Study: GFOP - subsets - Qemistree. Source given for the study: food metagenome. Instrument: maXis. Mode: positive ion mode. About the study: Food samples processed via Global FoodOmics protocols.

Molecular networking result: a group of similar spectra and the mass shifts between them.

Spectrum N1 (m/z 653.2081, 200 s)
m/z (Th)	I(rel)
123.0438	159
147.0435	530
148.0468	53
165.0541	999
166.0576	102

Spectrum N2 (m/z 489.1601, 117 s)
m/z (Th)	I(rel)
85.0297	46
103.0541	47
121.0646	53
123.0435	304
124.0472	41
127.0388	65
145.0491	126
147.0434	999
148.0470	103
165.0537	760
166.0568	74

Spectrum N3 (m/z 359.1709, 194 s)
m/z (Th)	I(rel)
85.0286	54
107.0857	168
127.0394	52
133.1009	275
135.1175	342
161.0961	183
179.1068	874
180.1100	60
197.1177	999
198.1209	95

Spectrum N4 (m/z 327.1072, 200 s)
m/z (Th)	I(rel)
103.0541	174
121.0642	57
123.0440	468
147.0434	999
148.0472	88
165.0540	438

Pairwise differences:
N2 - N4: 162.0529 (+C6H10O5)
N1 - N4: 326.1008 (+C15H18O8)
N3 - N4: 32.0637 (+C2H8)

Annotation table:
N4: Level 3: C15H18O8 | [M+H]+ | 3-[2-[(2S,3R,4S,5S,6R)-3,4,5-trihydroxy-6-(hydroxymethyl)oxan-2-yl]oxyphenyl]prop-2-enoic acid or isomer | C(=O)(O)C=Cc1ccccc1OC1OC(CO)C(O)C(O)C1O The spectrum does not separate it from 3-[4-[(2S,3R,4S,5S,6R)-3,4,5-trihydroxy-6-(hydroxymethyl)oxan-2-yl]oxyphenyl]prop-2-enoic acid (O=C(O)C=Cc1ccc(OC2OC(CO)C(O)C(O)C2O)cc1).
N2: Composition C21H29O13+; not identified further. Confidence 0.99.
N1: Composition C30H37O16+; not identified further. Confidence 0.99.
N3: C17H27O8+; most likely C17H26O8 as [M+H]+. No structure assigned.
